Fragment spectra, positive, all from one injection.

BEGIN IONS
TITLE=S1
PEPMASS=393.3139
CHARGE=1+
57.0701 19 C4H9+
69.0698 100 C5H9+
83.0853 34 C6H11+
157.1008 19 C12H13+
175.1113 16 C12H15O+
182.1174 18
249.1632 43 C19H21+
250.1697 16
251.1788 25 C19H23+
267.1736 20 C19H23O+
291.2102 16 C22H27+
375.3035 71 C28H39+ loss of H2O
376.3070 14
393.3138 77 C28H41O+ precursor
END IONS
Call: The ion is C28H41O+. Likely class: Steroids and steroid derivatives. Confidence 0.96. It comes off at 522 s.

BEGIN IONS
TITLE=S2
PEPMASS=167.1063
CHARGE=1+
67.0542 12 C5H7+
79.0541 64 C6H7+ loss of C4H8O2
81.0697 25 C6H9+ loss of C4H6O2
93.0697 37 C7H9+ loss of C3H6O2
97.0282 14 C5H5O2+ loss of C5H10
97.0646 27 C6H9O+ loss of C4H6O
107.0853 11 C8H11+ loss of C2H4O2
111.0438 30 C6H7O2+ loss of C4H8
121.1009 83
123.0802 15 C8H11O+ loss of C2H4O
125.0594 87 C7H9O2+ loss of C3H6
131.0853 8 C10H11+ loss of 2 H2O
149.0958 32 C10H13O+ loss of H2O
167.1062 100 C10H15O2+ precursor
END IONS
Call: The ion is C10H15O2+. Confidence 1.00. It comes off at 522 s.

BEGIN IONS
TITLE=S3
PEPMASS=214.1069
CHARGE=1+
57.0701 11 C4H9+
69.0698 3
81.0698 3
85.0646 7 C5H9O+
86.0962 6 C5H12N+
95.0853 3
140.0339 5 C6H6NO3+ loss of C4H10O
154.0857 3
155.0701 4 C8H11O3+ loss of C2H5NO
172.0964 100 C8H14NO3+ loss of C2H2O
173.1001 4
195.0645 3
196.0960 8 C10H14NO3+ loss of H2O
214.1069 64 C10H16NO4+ precursor
END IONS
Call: The ion is C10H16NO4+. Confidence 1.00. It comes off at 524 s.

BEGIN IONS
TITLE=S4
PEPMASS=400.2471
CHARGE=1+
71.0854 57
81.0697 16 C6H9+
84.0442 16 C4H6NO+
99.0802 65
105.0697 30 C8H9+
107.0853 23 C8H11+
127.0387 27
145.1008 35 C11H13+
159.1165 16 C12H15+
178.0858 20 C10H12NO2+
196.0965 41 C10H14NO3+
201.1634 100 C15H21+
382.2337 17
400.2439 29 C24H34NO4+ precursor
END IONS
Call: [M+H]+ of C24H33NO4. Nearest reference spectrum Altersetin, C1(C)CCC2C(C=CC(C=CC=CC)C2(C)C(O)=C2C(=O)C(C(C)O)N=C2O)C1; the fit is partial, so an isomer is as likely. Could also be CC=CC=CC1C=CC2CC(C)CCC2C1(C)C(=O)c1c(O)[nH]c(C(C)O)c1O. Compound class: Organoheterocyclic compounds > Pyrrolines. It comes off at 524 s.

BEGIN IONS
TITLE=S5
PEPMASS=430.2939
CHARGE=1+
161.1321 10 C12H17+
170.1171 29 C9H16NO2+ (piece *c1c(O)c(C(C)CC)n(C)c1O)
182.1171 27 C10H16NO2+
196.0963 7 C10H14NO3+ (piece *C(=O)c1c(O)c(C(C)CC)n(C)c1O)
196.1329 6 C11H18NO2+
214.1068 100 C10H16NO4+
215.1102 6
316.2260 6 C20H30NO2+
340.2260 10 C22H30NO2+ loss of C4H10O2
358.2365 10 C22H32NO3+ (piece *C1C=CC2CC(C)CC(C)C2C1C(=O)c1c(O)c(C(C)CC)n(C)c1O)
394.2729 17 C26H36NO2+ loss of 2 H2O
412.2833 81 C26H38NO3+ loss of H2O
413.2866 14
430.2938 12 C26H40NO4+ precursor
END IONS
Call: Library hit: C1(C(=O)c2c(O)c(C(C)CC)n(C)c2O)C2C(C)CC(C)CC2C=CC1C1(C)OC1C; C26H39NO4; [M+H]+. Stereochemistry is not determined. It comes off at 524 s.

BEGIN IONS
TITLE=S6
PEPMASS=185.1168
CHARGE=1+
67.0542 26 C5H7+
79.0541 14 C6H7+
81.0697 93 C6H9+
93.0697 21 C7H9+ loss of C3H8O3
95.0853 7 C7H11+ loss of C3H6O3
121.1009 100
122.1042 7
123.1165 31 C9H15+ loss of CH2O3
125.0594 16 C7H9O2+ loss of C3H8O
139.0750 6 C8H11O2+ loss of C2H6O
139.1114 10 C9H15O+ loss of CH2O2
149.0957 23 C10H13O+ loss of 2 H2O
167.1062 67 C10H15O2+ loss of H2O
185.1167 86 C10H17O3+ precursor
END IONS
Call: Likely formula C10H16O3 ([M+H]+, ion C10H17O3+). Confidence 0.94. It comes off at 525 s.

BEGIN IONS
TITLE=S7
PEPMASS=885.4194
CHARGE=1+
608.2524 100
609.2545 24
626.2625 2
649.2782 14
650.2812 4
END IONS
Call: No annotation. It comes off at 527 s.

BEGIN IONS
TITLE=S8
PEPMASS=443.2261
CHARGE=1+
69.0698 7 C5H9+
71.0855 31 C5H11+
81.0334 8 C5H5O+
81.0698 3
83.0854 2
95.0854 3
97.0283 5 C5H5O2+
99.0803 31 C6H11O+
109.0282 100 C6H5O2+
110.0315 4
127.0387 67 C6H7O3+
128.0420 2
139.0387 5 C7H7O3+
169.0491 24 C8H9O4+
END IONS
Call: The ion is C22H35O9+. Confidence 0.97. It comes off at 528 s.

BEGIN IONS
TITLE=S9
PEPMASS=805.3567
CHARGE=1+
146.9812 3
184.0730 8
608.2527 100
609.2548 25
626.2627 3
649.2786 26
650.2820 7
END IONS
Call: No confident match or formula. It comes off at 528 s.

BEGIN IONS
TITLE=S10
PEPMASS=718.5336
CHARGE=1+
57.0701 12 C4H9+
69.0699 9 C5H9+
71.0855 10 C5H11+
81.0697 12 C6H9+
83.0854 10 C6H11+
95.0854 14 C7H11+
282.2786 39 C18H36NO+
306.2785 14 C20H36NO+
307.2819 15
308.2940 100 C20H38NO+
309.2975 11
313.2729 27 C19H37O3+
339.2888 9 C21H39O3+
577.5170 34 C37H69O4+
END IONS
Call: Lipid: PE 34:1 (C39H76NO8P, [M+H]+). It comes off at 528 s.

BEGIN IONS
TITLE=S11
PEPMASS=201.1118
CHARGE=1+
79.0541 19 C6H7+
93.0697 25 C7H9+
109.1010 23 C8H13+ loss of C2H4O4
119.0853 26 C9H11+ loss of CH6O4
121.1009 18
137.0958 35 C9H13O+ loss of CH2O2 + H2O
147.0801 22 C10H11O+ loss of 3 H2O
154.0941 36
157.0489 17 C7H9O4+ loss of C3H8
158.0526 39
165.0907 100 C10H13O2+ loss of 2 H2O
182.0888 23
183.1024 48
201.1115 36 C10H17O4+ precursor
END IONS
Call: Likely formula C10H16O4 ([M+H]+, ion C10H17O4+). Confidence 0.94. It comes off at 530 s.

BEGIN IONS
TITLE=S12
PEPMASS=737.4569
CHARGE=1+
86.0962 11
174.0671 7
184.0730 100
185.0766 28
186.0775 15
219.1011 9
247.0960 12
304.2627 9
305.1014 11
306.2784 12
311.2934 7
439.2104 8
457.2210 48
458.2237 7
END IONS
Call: No annotation. It comes off at 531 s.

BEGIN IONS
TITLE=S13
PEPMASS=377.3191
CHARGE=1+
57.0700 19 C4H9+
69.0698 100 C5H9+
81.0697 18 C6H9+
83.0853 29 C6H11+
125.1322 10 C9H17+
157.1008 26 C12H13+
159.1164 16 C12H15+
183.1164 8 C14H15+
211.1477 8 C16H19+
251.1786 18 C19H23+
252.1858 10
253.1943 10 C19H25+
293.2258 9 C22H29+ loss of C6H12
377.3190 75 C28H41+ precursor
END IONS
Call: The ion is C28H41+. Likely class: Steroids and steroid derivatives. Confidence 1.00. It comes off at 533 s.

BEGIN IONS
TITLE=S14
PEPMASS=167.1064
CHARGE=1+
67.0542 13 C5H7+
79.0541 63 C6H7+ loss of C4H8O2
81.0697 26 C6H9+ loss of C4H6O2
93.0697 37 C7H9+ loss of C3H6O2
97.0646 26 C6H9O+ loss of C4H6O
107.0488 8 C7H7O+ loss of C3H8O
107.0854 11 C8H11+ loss of C2H4O2
111.0438 30 C6H7O2+ loss of C4H8
121.1010 83
123.0802 16 C8H11O+ loss of C2H4O
125.0595 88 C7H9O2+ loss of C3H6
131.0853 8 C10H11+ loss of 2 H2O
149.0958 30 C10H13O+ loss of H2O
167.1063 100 C10H15O2+ precursor
END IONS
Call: The ion is C10H15O2+. Confidence 1.00. It comes off at 533 s.

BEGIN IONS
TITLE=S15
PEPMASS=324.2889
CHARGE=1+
55.0544 3
62.0601 100 C2H8NO+
67.0542 6 C5H7+
69.0698 5 C5H9+
81.0697 10 C6H9+
83.0854 4 C6H11+
93.0696 3
95.0853 9 C7H11+
97.1010 3
109.1009 6 C8H13+
121.1007 3
284.2942 12
306.2789 5 C20H36NO+ loss of H2O
324.2887 18 C20H38NO2+ precursor
END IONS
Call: Lipid NAE 18:2 (C20H37NO2, [M+H]+); chains and positions are not fixed. Confidence 0.96. It comes off at 534 s.

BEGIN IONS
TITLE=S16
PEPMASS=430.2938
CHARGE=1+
69.0698 36 C5H9+
81.0697 13 C6H9+
83.0853 11
161.1320 12 C12H17+
170.1171 29 C9H16NO2+ (piece *c1c(O)c(C(C)CC)n(C)c1O)
182.1172 26 C10H16NO2+
214.1069 100 C10H16NO4+
340.2258 10 C22H30NO2+ loss of C4H10O2
358.2366 13 C22H32NO3+ (piece *C1C=CC2CC(C)CC(C)C2C1C(=O)c1c(O)c(C(C)CC)n(C)c1O)
394.2728 17 C26H36NO2+ loss of 2 H2O
411.3248 12
412.2831 85 C26H38NO3+ loss of H2O
413.2865 15
430.2928 11 C26H40NO4+ precursor
END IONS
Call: Level 2: C26H39NO4 | [M+H]+ | CCC(C)c1c(O)c(C(=O)C2C3C(C)CC(C)CC3C=CC2C2(C)OC2C)c(O)n1C. It comes off at 535 s.

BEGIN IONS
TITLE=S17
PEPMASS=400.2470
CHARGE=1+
81.0697 11 C6H9+
84.0442 13 C4H6NO+
105.0697 23 C8H9+
107.0853 17 C8H11+
145.1008 26 C11H13+
159.1165 13 C12H15+
178.0858 15 C10H12NO2+
188.0549 12
196.0965 37 C10H14NO3+
200.0912 11
201.1633 100 C15H21+
202.1667 9
382.2347 20
400.2448 38 C24H34NO4+ precursor
END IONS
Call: Tentative: Altersetin (C24H33NO4, [M+H]+), CC=CC=CC1C=CC2CC(C)CCC2C1(C)C(O)=C1C(=O)C(C(C)O)N=C1O, or a close isomer. The isomer CC=CC=CC1C=CC2CC(C)CCC2C1(C)C(=O)c1c(O)[nH]c(C(C)O)c1O fits about as well. Class: Pyrrolines. It comes off at 535 s.

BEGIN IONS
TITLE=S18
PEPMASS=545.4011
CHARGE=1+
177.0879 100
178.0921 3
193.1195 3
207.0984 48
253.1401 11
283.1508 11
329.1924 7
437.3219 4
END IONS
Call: No annotation. It comes off at 535 s.

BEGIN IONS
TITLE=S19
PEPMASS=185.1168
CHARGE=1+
67.0542 26 C5H7+
79.0541 14 C6H7+
81.0697 96 C6H9+
93.0697 20 C7H9+ loss of C3H8O3
95.0853 7 C7H11+ loss of C3H6O3
121.1009 100
122.1041 6
123.1165 33 C9H15+ loss of CH2O3
125.0594 17 C7H9O2+ loss of C3H8O
139.0750 8 C8H11O2+ loss of C2H6O
139.1114 9 C9H15O+ loss of CH2O2
149.0957 23 C10H13O+ loss of 2 H2O
167.1062 68 C10H15O2+ loss of H2O
185.1168 87 C10H17O3+ precursor
END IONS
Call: Likely formula C10H16O3 ([M+H]+, ion C10H17O3+). Confidence 0.94. It comes off at 535 s.

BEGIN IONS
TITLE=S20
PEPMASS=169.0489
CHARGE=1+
53.0388 2 C4H5+
79.0541 7 C6H7+ loss of C2H2O4
81.0333 21 C5H5O+ loss of C3H4O3
85.0282 2 C4H5O2+ loss of C4H4O2
95.0489 3 C6H7O+ loss of C2H2O3
97.0282 15 C5H5O2+ loss of C3H4O2
99.0439 3 C5H7O2+ loss of C3H2O2
107.0489 2 C7H7O+ loss of CH2O3
109.0282 49 C6H5O2+ loss of C2H4O2
123.0437 13 C7H7O2+ loss of CH2O2
127.0387 33 C6H7O3+ loss of C2H2O
128.0421 2
151.0386 6 C8H7O3+ loss of H2O
169.0491 100 C8H9O4+ precursor
END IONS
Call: The ion is C8H9O4+. May be an in-source fragment. Confidence 0.99. It comes off at 536 s.

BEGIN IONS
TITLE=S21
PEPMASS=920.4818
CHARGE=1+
71.0854 11 C5H11+
81.0333 6 C5H5O+
97.0282 4 C5H5O2+
99.0802 27 C6H11O+
109.0282 100 C6H5O2+
110.0315 2
127.0387 22 C6H7O3+
139.0387 7 C7H7O3+
169.0491 33 C8H9O4+
267.1222 2
443.2266 2
END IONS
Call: Likely formula C44H70O19 ([M+NH4]+, ion C44H74NO19+). Likely class: Saccharolipids. Confidence 0.93. It comes off at 538 s.

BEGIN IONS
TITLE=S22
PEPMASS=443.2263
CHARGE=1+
71.0854 33 C5H11+
81.0333 7 C5H5O+
97.0283 6 C5H5O2+
99.0802 31 C6H11O+
109.0282 100 C6H5O2+
110.0316 4
127.0387 66 C6H7O3+
128.0420 3
139.0386 5 C7H7O3+
169.0491 23 C8H9O4+
END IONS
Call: The ion is C22H35O9+. Confidence 0.97. It comes off at 538 s.

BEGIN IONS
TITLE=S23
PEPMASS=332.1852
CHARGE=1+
107.0855 3 C8H11+
133.1009 2 C10H13+
135.1166 4 C10H15+
152.0339 2 C7H6NO3+
163.1477 5 C12H19+
182.0445 8 C8H8NO4+
188.0550 5
210.0761 4 C10H12NO4+
211.1478 3 C16H19+
295.2054 3
304.1902 9 C18H26NO3+ loss of CO
313.2155 3
314.1747 3 C19H24NO3+ loss of H2O
332.1850 100 C19H26NO4+ precursor
END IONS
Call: The ion is C19H26NO4+. Confidence 1.00. It comes off at 541 s.

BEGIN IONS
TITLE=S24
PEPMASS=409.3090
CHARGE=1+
57.0701 17 C4H9+
69.0698 100 C5H9+
81.0698 8 C6H9+
83.0854 27 C6H11+
95.0854 7 C7H11+
107.0854 9 C8H11+
109.1010 9 C8H13+
133.1009 14 C10H13+
189.0907 43 C12H13O2+
203.1063 8 C13H15O2+
283.1687 9 C19H23O2+
285.1843 24 C19H25O2+
339.2308 8 C23H31O2+ loss of C5H10
409.3090 47 C28H41O2+ precursor
END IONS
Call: Likely formula C28H40O2 ([M+H]+, ion C28H41O2+). Likely class: Steroids and steroid derivatives. Confidence 0.82. It comes off at 542 s.
Possible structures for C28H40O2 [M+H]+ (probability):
ganodesterone, CC(C)C(C)C=CC(C)C1CCC2C3=CC(=O)C4=CC(=O)CCC4(C)C3CCC21C 0.14
CC(C)C(C)C=CC(C)C1CCC2C3=C(CCC21C)C1(C)CCC(=O)CC1=CC3=O (in silico) 0.10
something else 0.76

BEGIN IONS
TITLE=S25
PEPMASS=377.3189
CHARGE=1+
57.0701 21 C4H9+
69.0698 100 C5H9+
81.0697 17 C6H9+
83.0853 29 C6H11+
109.1010 8 C8H13+
125.1322 11 C9H17+
157.1008 14 C12H13+
159.1165 8 C12H15+
183.1163 9 C14H15+
251.1787 17 C19H23+
252.1859 12 C19H24+•
253.1942 12 C19H25+
293.2254 9 C22H29+ loss of C6H12
377.3195 51 C28H41+ precursor
END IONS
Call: The ion is C28H41+. Likely class: Steroids and steroid derivatives. Confidence 1.00. It comes off at 543 s.

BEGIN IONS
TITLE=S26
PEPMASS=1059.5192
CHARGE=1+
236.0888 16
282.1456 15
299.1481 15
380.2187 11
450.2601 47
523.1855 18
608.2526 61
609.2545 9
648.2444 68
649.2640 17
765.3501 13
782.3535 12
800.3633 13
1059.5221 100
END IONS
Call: Not annotated. It comes off at 543 s.

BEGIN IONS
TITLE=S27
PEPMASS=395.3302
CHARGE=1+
57.0701 19 C4H9+
69.0698 100 C5H9+
81.0698 9 C6H9+
83.0854 30 C6H11+
95.0853 7 C7H11+
125.1322 13 C9H17+
182.1175 12
199.1478 7 C15H19+
211.1477 8 C16H19+
213.1633 9 C16H21+
251.1789 12 C19H23+
253.1946 8 C19H25+
377.3191 10 C28H41+ loss of H2O
395.3297 28 C28H43O+ precursor
END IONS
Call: The ion is C28H43O+. Likely class: Steroids and steroid derivatives. Confidence 1.00. It comes off at 544 s.

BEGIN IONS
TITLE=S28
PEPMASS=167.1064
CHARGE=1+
67.0542 14 C5H7+
79.0541 65 C6H7+ loss of C4H8O2
81.0697 27 C6H9+ loss of C4H6O2
93.0697 42 C7H9+ loss of C3H6O2
97.0646 27 C6H9O+ loss of C4H6O
107.0489 8 C7H7O+ loss of C3H8O
107.0853 15 C8H11+ loss of C2H4O2
111.0438 29 C6H7O2+ loss of C4H8
121.1009 91
123.0801 19 C8H11O+ loss of C2H4O
125.0594 87 C7H9O2+ loss of C3H6
131.0852 7 C10H11+ loss of 2 H2O
149.0958 35 C10H13O+ loss of H2O
167.1062 100 C10H15O2+ precursor
END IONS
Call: The ion is C10H15O2+. Confidence 1.00. It comes off at 544 s.

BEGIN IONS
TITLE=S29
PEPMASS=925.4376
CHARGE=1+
71.0854 24 C5H11+
81.0334 7 C5H5O+
97.0282 6 C5H5O2+
99.0802 27 C6H11O+
109.0282 46 C6H5O2+
127.0387 17 C6H7O3+
139.0388 4 C7H7O3+
169.0492 9 C8H9O4+
307.1146 3 C14H20NaO6+
483.2191 3 C22H36NaO10+
749.3325 2 C36H54NaO15+
809.3538 9 C38H58NaO17+
865.4151 11 C42H66NaO17+ loss of C2H4O2
925.4373 100 C44H70NaO19+ precursor
END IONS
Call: Likely formula C44H70O19 ([M+Na]+, ion C44H70NaO19+). Confidence 0.91. It comes off at 545 s.

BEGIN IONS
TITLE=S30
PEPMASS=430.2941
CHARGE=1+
161.1322 10 C12H17+
163.1477 6 C12H19+
170.1172 30 C9H16NO2+ (piece *c1c(O)c(C(C)CC)n(C)c1O)
182.1172 26 C10H16NO2+
196.0964 7 C10H14NO3+ (piece *C(=O)c1c(O)c(C(C)CC)n(C)c1O)
214.1069 100 C10H16NO4+
215.1103 7
316.2261 7 C20H30NO2+
340.2262 11 C22H30NO2+ loss of C4H10O2
358.2370 13 C22H32NO3+ (piece *C1C=CC2CC(C)CC(C)C2C1C(=O)c1c(O)c(C(C)CC)n(C)c1O)
394.2729 19 C26H36NO2+ loss of 2 H2O
412.2835 83 C26H38NO3+ loss of H2O
413.2869 15
430.2938 12 C26H40NO4+ precursor
END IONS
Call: [M+H]+ of C26H39NO4; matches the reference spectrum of CCC(C)c1c(O)c(C(=O)C2C3C(C)CC(C)CC3C=CC2C2(C)OC2C)c(O)n1C. Regioisomers cannot be ruled out by MS2. It comes off at 545 s.

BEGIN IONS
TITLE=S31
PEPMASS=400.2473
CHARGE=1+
81.0698 13 C6H9+
84.0442 15 C4H6NO+
99.0803 11
105.0697 23 C8H9+
107.0854 18 C8H11+
145.1009 32 C11H13+
159.1165 14 C12H15+
178.0859 16 C10H12NO2+
188.0550 14
196.0965 40 C10H14NO3+
200.0915 11
201.1634 100 C15H21+
382.2346 19
400.2445 38 C24H34NO4+ precursor
END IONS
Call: C24H33NO4, [M+H]+: Altersetin or an isomer (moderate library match). CC=CC=CC1C=CC2CC(C)CCC2C1(C)C(O)=C1C(=O)C(C(C)O)N=C1O The spectrum does not separate it from CC=CC=CC1C=CC2CC(C)CCC2C1(C)C(=O)c1c(O)[nH]c(C(C)O)c1O. Class: Organoheterocyclic compounds > Pyrrolines. It comes off at 545 s.

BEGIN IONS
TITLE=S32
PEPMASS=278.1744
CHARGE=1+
55.0544 1 C4H7+
69.0698 1 C5H9+
97.1010 3 C7H13+
140.0339 15 C6H6NO3+
141.0371 1
154.0495 6 C7H8NO3+
168.0651 2 C8H10NO3+
180.0650 1 C9H10NO3+ loss of C7H14
182.0808 3 C9H12NO3+ loss of C7H12
194.0811 1 C10H12NO3+ loss of C6H12
208.0963 4 C11H14NO3+ loss of C5H10
278.1744 100 C16H24NO3+ precursor
END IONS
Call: Likely formula C16H23NO3 ([M+H]+, ion C16H24NO3+). Confidence 0.88. It comes off at 547 s.
Possible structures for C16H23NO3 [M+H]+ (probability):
Cordypyridone B, C=CC1(C)CC(C)CC(C)C1c1c(O)ccn(O)c1=O 0.33
CC1CC(C)C2c3c(ccn(O)c3=O)OC(C)C2(C)C1 0.16
C=CCC1CC(C)CC(C)C1c1c(O)ccn(O)c1=O 0.12
Hypocrellutin A, CC1CC(C)C2c3c(ccn(O)c3=O)OC(C)(C1)C2C 0.10
something else 0.29

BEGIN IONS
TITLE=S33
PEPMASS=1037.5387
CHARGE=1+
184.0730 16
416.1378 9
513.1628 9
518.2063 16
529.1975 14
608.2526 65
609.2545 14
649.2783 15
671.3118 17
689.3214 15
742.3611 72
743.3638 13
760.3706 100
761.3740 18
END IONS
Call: Unknown. It comes off at 547 s.

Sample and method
Sample origin: Alternaria
Mass spectrometer: Q Exactive
Preparation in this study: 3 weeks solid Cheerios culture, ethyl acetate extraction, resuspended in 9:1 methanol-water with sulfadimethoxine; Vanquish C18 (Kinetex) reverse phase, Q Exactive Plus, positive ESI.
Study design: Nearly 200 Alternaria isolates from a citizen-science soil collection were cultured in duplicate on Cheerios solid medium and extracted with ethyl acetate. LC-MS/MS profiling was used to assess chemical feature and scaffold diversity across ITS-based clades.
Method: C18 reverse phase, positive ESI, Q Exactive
Extract: ethyl acetate
Material: fungal culture extract
Time: 3 weeks
Project: Chemical and Genetic Fungal Diversity
Tags: LCMS, ALTERNARIA
